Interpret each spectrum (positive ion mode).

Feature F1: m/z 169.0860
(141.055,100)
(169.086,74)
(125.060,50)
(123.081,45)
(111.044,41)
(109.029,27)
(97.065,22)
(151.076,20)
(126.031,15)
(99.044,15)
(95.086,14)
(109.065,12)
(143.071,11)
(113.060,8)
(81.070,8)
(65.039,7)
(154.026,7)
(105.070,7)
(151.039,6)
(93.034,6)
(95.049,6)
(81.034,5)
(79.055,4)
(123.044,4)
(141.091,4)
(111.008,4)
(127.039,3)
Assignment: Ion formula C9H13O3+; adduct and structure open. (p = 1.00). Eluted at 111 s.
Annotated peaks: 65.039 C5H5+ loss of C4H8O3 | 79.055 C6H7+ loss of C3H6O3 | 81.034 C5H5O+ loss of C4H8O2 | 81.070 C6H9+ loss of C3H4O3 | 93.034 C6H5O+ loss of C3H8O2 | 95.049 C6H7O+ loss of C3H6O2 | 95.086 C7H11+ loss of C2H2O3 | 97.065 C6H9O+ loss of C3H4O2 | 99.044 C5H7O2+ loss of C4H6O | 105.070 C8H9+ loss of CH2O2 + H2O | 109.029 C6H5O2+ loss of C3H8O | 109.065 C7H9O+ loss of C2H4O2 | 111.044 C6H7O2+ loss of C3H6O | 113.060 C6H9O2+ loss of C3H4O | 123.044 C7H7O2+ loss of C2H6O | 123.081 C8H11O+ loss of CH2O2 | 125.060 C7H9O2+ loss of C2H4O | 126.031 C6H6O3+• | 141.055 C7H9O3+ loss of C2H4 | 141.091 C8H13O2+ loss of CO | 143.071 C7H11O3+ loss of C2H2 | 151.076 C9H11O2+ loss of H2O | 169.086 precursor

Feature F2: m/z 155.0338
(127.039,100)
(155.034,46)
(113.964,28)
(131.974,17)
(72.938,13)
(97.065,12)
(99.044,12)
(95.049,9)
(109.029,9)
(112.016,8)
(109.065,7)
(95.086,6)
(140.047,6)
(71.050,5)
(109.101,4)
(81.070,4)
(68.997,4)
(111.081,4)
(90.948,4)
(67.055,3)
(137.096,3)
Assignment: Ion C7H7O4+, likely [M+H]+ of C7H6O4; structure open. (p = 0.95). Eluted at 84 s.
Annotated peaks: 68.997 C3HO2+ loss of C4H6O2 | 71.050 C4H7O+ loss of C3O3 | 99.044 C5H7O2+ loss of C2O2 | 109.029 C6H5O2+ loss of CH2O2 | 127.039 C6H7O3+ loss of CO | 155.034 precursor

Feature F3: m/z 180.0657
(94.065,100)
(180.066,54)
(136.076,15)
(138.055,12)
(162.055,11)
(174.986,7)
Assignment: 4-Acetamidobenzoic acid, C9H9NO3, [M+H]+, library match (level 2). SMILES CC(=O)Nc1ccc(C(=O)O)cc1 A positional isomer or stereoisomer could give the same spectrum. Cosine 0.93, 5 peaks. Eluted at 113 s.
Annotated peaks: 94.065 C6H8N+ loss of C3H2O3 | 136.076 C8H10NO+ loss of CO2 | 138.055 C7H8NO2+ loss of C2H2O | 162.055 C9H8NO2+ loss of H2O | 180.066 precursor

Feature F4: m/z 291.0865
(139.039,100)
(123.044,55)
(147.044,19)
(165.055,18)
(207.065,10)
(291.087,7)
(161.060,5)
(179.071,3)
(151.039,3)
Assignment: Putatively epicatechin (C15H14O6, [M+H]+): Oc1cc(O)c2c(c1)OC(c1ccc(O)c(O)c1)C(O)C2 The isomer 3`,4,4`,5,7-Pentahydroxyflavan (Oc1cc(O)c2c(c1)OC(c1ccc(O)c(O)c1)CC2O) fits about as well. Eluted at 81 s.
Annotated peaks: 123.044 C7H7O2+ loss of C8H8O4 | 139.039 C7H7O3+ loss of C8H8O3 | 147.044 C9H7O2+ loss of C6H8O4 | 151.039 C8H7O3+ loss of C7H8O3 | 161.060 C10H9O2+ loss of C5H6O4 | 165.055 C9H9O3+ loss of C6H6O3 | 179.071 C10H11O3+ loss of C5H4O3 | 207.065 C11H11O4+ loss of C4H4O2 | 291.087 precursor

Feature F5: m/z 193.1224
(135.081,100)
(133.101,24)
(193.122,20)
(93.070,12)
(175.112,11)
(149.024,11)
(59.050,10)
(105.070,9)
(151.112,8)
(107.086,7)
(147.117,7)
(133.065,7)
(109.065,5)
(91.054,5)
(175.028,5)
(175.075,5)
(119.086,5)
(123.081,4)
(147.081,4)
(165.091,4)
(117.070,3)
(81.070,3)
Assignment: Ion formula C12H17O2+; adduct and structure open. (p = 1.00). Eluted at 117 s.
Annotated peaks: 59.050 C3H7O+ loss of C9H10O | 91.054 C7H7+ loss of C5H10O2 | 93.070 C7H9+ loss of C5H8O2 | 105.070 C8H9+ loss of C4H8O2 | 107.086 C8H11+ loss of C4H6O2 | 109.065 C7H9O+ loss of C5H8O | 119.086 C9H11+ loss of C3H6O2 | 123.081 C8H11O+ loss of C4H6O | 133.065 C9H9O+ loss of C3H8O | 133.101 C10H13+ loss of C2H4O2 | 135.081 C9H11O+ loss of C3H6O | 147.117 C11H15+ loss of CH2O2 | 151.112 C10H15O+ loss of C2H2O | 175.112 C12H15O+ loss of H2O | 193.122 precursor

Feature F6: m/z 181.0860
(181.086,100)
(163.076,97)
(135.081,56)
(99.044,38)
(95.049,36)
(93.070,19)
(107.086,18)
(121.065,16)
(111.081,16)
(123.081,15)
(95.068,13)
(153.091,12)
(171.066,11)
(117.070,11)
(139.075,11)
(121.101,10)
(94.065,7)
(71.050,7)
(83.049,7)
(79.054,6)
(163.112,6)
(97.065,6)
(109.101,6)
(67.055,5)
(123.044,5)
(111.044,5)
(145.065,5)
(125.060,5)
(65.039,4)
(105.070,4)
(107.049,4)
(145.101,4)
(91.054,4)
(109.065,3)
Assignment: Ion formula C10H13O3+; adduct and structure open. (p = 1.00). Eluted at 112 s.
Annotated peaks: 65.039 C5H5+ loss of C5H8O3 | 67.055 C5H7+ loss of C5H6O3 | 71.050 C4H7O+ loss of C6H6O2 | 79.054 C6H7+ loss of C4H6O3 | 83.049 C5H7O+ loss of C5H6O2 | 93.070 C7H9+ loss of C3H4O3 | 95.049 C6H7O+ loss of C4H6O2 | 97.065 C6H9O+ loss of C4H4O2 | 99.044 C5H7O2+ loss of C5H6O | 105.070 C8H9+ loss of C2H4O3 | 107.049 C7H7O+ loss of C3H6O2 | 107.086 C8H11+ loss of C2H2O3 | 109.101 C8H13+ loss of C2O3 | 111.044 C6H7O2+ loss of C4H6O | 111.081 C7H11O+ loss of C3H2O2 | 117.070 C9H9+ loss of CH2O2 + H2O | 121.065 C8H9O+ loss of C2H4O2 | 123.044 C7H7O2+ loss of C3H6O | 123.081 C8H11O+ loss of C2H2O2 | 125.060 C7H9O2+ loss of C3H4O | 135.081 C9H11O+ loss of CH2O2 | 139.075 C8H11O2+ loss of C2H2O | 145.065 C10H9O+ loss of 2 H2O | 153.091 C9H13O2+ loss of CO | 163.076 C10H11O2+ loss of H2O | 181.086 precursor

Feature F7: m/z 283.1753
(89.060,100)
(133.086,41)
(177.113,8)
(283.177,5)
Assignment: [M+H]+ of Hexaethylene glycol (C12H26O7); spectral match. OCCOCCOCCOCCOCCOCCO. Eluted at 88 s.
Annotated peaks: 89.060 C4H9O2+ loss of C8H18O5 | 133.086 C6H13O3+ loss of C6H14O4 | 177.113 C8H17O4+ loss of C4H10O3 | 283.177 precursor

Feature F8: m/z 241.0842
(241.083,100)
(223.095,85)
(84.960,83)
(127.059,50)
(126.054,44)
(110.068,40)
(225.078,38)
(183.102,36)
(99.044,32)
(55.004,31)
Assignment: Not annotated. Eluted at 68 s.

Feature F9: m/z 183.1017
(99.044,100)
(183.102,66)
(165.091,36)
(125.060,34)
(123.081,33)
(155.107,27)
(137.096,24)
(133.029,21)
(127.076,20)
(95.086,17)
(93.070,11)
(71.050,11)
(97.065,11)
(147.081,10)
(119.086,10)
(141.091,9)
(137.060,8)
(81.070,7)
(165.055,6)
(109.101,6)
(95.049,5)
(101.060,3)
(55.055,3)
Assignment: Ion formula C10H15O3+; adduct and structure open. (p = 1.00). Eluted at 75 s.
Annotated peaks: 71.050 C4H7O+ loss of C6H8O2 | 81.070 C6H9+ loss of C4H6O3 | 93.070 C7H9+ loss of C3H6O3 | 95.049 C6H7O+ loss of C4H8O2 | 95.086 C7H11+ loss of C3H4O3 | 97.065 C6H9O+ loss of C4H6O2 | 99.044 C5H7O2+ loss of C5H8O | 109.101 C8H13+ loss of C2H2O3 | 119.086 C9H11+ loss of CH2O2 + H2O | 123.081 C8H11O+ loss of C2H4O2 | 125.060 C7H9O2+ loss of C3H6O | 127.076 C7H11O2+ loss of C3H4O | 137.060 C8H9O2+ loss of C2H6O | 137.096 C9H13O+ loss of CH2O2 | 141.091 C8H13O2+ loss of C2H2O | 147.081 C10H11O+ loss of 2 H2O | 155.107 C9H15O2+ loss of CO | 165.091 C10H13O2+ loss of H2O | 183.102 precursor

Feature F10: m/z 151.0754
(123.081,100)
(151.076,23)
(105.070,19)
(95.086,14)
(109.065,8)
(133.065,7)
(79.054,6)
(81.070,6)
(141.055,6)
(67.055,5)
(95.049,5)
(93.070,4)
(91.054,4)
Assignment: Ion formula C9H11O2+; adduct and structure open. (p = 1.00). Eluted at 117 s.
Chance of each structure for C9H12O3 [M+H-H2O]+: 4-(cyclopenten-1-yl)-4-oxobutanoic acid, O=C(O)CCC(=O)C1=CCCC1 12% | 3-(4-oxocyclohex-2-en-1-yl)propanoic acid, O=C(O)CCC1C=CC(=O)CC1 8% | something else 80%
Annotated peaks: 67.055 C5H7+ loss of C4H4O2 | 79.054 C6H7+ loss of C3H4O2 | 81.070 C6H9+ loss of C3H2O2 | 93.070 C7H9+ loss of C2H2O2 | 95.049 C6H7O+ loss of C3H4O | 95.086 C7H11+ loss of C2O2 | 105.070 C8H9+ loss of CH2O2 | 109.065 C7H9O+ loss of C2H2O | 123.081 C8H11O+ loss of CO | 133.065 C9H9O+ loss of H2O | 151.076 precursor

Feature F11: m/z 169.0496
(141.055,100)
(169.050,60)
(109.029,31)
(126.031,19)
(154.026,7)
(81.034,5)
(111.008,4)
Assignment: Ion C8H9O4+, likely [M+H]+ of C8H8O4; structure open. (p = 0.85). Eluted at 86 s.
Chance of each structure for C8H8O4 [M+H]+: 2,6-Dimethoxyquinone, COC1=CC(=O)C=C(OC)C1=O 30% | 2,5-Dimethoxy-1,4-benzoquinone, COC1=CC(=O)C(OC)=CC1=O 17% | 4,5-dimethoxycyclohexa-3,5-diene-1,2-dione, COC1=CC(=O)C(=O)C=C1OC 9% | 3,5-dimethoxycyclohexa-3,5-diene-1,2-dione, COC1=CC(=O)C(=O)C(OC)=C1 5% | something else 39%
Annotated peaks: 81.034 C5H5O+ loss of C3H4O3 | 109.029 C6H5O2+ loss of C2H4O2 | 126.031 C6H6O3+• | 141.055 C7H9O3+ loss of CO | 169.050 precursor

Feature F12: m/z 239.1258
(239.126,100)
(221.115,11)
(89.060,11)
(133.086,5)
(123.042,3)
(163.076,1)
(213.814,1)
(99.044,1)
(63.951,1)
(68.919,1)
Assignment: Ion C11H20NaO4+, likely [M+Na]+ of C11H20O4; structure open. (p = 0.97). Eluted at 113 s.
Annotated peaks: 89.060 C4H9O2+ loss of C7H11NaO2 | 99.044 C5H7O2+ loss of C6H13NaO2 | 123.042 C5H8NaO2+ loss of C6H12O2 | 133.086 C6H13O3+ loss of C5H7NaO | 221.115 C11H18NaO3+ loss of H2O | 239.126 precursor

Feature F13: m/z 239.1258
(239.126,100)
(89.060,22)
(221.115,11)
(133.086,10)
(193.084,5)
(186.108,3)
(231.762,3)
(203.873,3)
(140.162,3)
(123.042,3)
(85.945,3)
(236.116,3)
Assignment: Ion C11H20NaO4+, likely [M+Na]+ of C11H20O4; structure open. (p = 0.94). Eluted at 91 s.
Annotated peaks: 89.060 C4H9O2+ loss of C7H11NaO2 | 123.042 C5H8NaO2+ loss of C6H12O2 | 133.086 C6H13O3+ loss of C5H7NaO | 193.084 C9H14NaO3+ loss of C2H6O | 221.115 C11H18NaO3+ loss of H2O | 239.126 precursor

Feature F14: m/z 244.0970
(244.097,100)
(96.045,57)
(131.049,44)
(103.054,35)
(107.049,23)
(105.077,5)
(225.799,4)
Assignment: Ion formula C14H14NO3+; adduct and structure open. (p = 0.94). Eluted at 118 s.
Chance of each structure for C14H14NO3 [M]+: 2-(3-hydroxypyridin-1-ium-1-yl)-3-phenylpropanoate, O=C(O)C(Cc1ccccc1)[n+]1cccc(O)c1 30% | something else 70%
Annotated peaks: 96.045 C5H6NO+ loss of C9H8O2 | 103.054 C8H7+ loss of C6H7NO3 | 107.049 C7H7O+ loss of C7H7NO2 | 131.049 C9H7O+ loss of C5H7NO2 | 244.097 precursor

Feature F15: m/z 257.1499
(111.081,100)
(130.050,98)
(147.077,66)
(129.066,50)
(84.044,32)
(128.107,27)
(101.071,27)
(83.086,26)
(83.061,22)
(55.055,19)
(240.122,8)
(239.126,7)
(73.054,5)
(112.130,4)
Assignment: Ion C12H21N2O4+, likely [M+H]+ of C12H20N2O4; structure open. (p = 0.74). Eluted at 67 s.
Chance of each structure for C12H20N2O4 [M+H]+: N(2)-[(2E)-3-methylhex-2-enoyl]-glutamine, CCCC(C)=CC(=O)NC(CCC(N)=O)C(=O)O 17% | 5-amino-2-(hept-2-enoylamino)-5-oxopentanoic acid, CCCCC=CC(=O)NC(CCC(N)=O)C(=O)O (in silico) 6% | something else 77%
Annotated peaks: 55.055 C4H7+ | 83.061 C4H7N2+ loss of C8H14O4 | 83.086 C6H11+ loss of C6H10N2O4 | 84.044 C4H6NO+ loss of C8H15NO3 | 101.071 C4H9N2O+ loss of C8H12O3 | 111.081 C7H11O+ loss of C5H10N2O3 | 128.107 C7H14NO+ loss of C5H7NO3 | 129.066 C5H9N2O2+ loss of C7H12O2 | 130.050 C5H8NO3+ loss of C7H13NO | 147.077 C5H11N2O3+ loss of C7H10O

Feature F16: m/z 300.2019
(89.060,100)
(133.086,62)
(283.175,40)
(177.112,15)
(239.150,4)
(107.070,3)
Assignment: Hexaethylene glycol, OCCOCCOCCOCCOCCOCCO; C12H26O7, [M+NH4]+. No standard was run. Class: Organooxygen compounds. (p = 0.95). Eluted at 87 s.
Chance of each structure for C12H26O7 [M+NH4]+: Hexaethylene glycol, OCCOCCOCCOCCOCCOCCO 95% | something else 5%
Annotated peaks: 89.060 C4H9O2+ | 133.086 C6H13O3+ loss of C6H17NO4 | 283.175 C12H27O7+ loss of NH3

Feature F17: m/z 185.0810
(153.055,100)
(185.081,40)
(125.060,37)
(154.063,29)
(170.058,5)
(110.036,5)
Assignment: [M+H]+ of 3,4,5-Trimethoxyphenol (C9H12O4); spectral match. COc1cc(O)cc(OC)c1OC Regioisomers cannot be ruled out by MS2. Eluted at 106 s.
Annotated peaks: 125.060 C7H9O2+ loss of C2H4O2 | 153.055 C8H9O3+ loss of CH4O | 154.063 C8H10O3+• | 185.081 precursor

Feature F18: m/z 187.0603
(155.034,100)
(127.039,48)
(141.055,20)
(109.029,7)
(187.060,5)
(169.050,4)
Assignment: Ion C8H11O5+, likely [M+H]+ of C8H10O5; structure open. (p = 0.98). Eluted at 90 s.
Chance of each structure for C8H10O5 [M+H]+: 5,6-dimethoxybenzene-1,2,4-triol, COc1c(O)cc(O)c(O)c1OC 8% | 3,6-dimethoxybenzene-1,2,4-triol, COc1cc(O)c(OC)c(O)c1O (in silico) 7% | 2,4-dimethoxybenzene-1,3,5-triol, COc1c(O)cc(O)c(OC)c1O 4% | 4R-Talactone B, COC(=O)CC1=C(O)C(=O)OC1C 4% | something else 77%
Annotated peaks: 109.029 C6H5O2+ loss of C2H6O3 | 127.039 C6H7O3+ loss of C2H4O2 | 141.055 C7H9O3+ loss of CH2O2 | 155.034 C7H7O4+ loss of CH4O | 187.060 precursor

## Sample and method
Organism: Homo sapiens
Instrument: Q Exactive
Preparation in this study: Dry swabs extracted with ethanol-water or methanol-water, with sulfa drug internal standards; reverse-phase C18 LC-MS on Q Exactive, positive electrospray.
Material: feces swab
Method: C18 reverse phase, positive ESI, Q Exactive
Time: day 19
Clinical group: Staphylococcus aureus device infection
Extract: ethanol-water (9:1)
Treatment: bacteriophage therapy with antibiotics
Study: Bacteriophage
Accession: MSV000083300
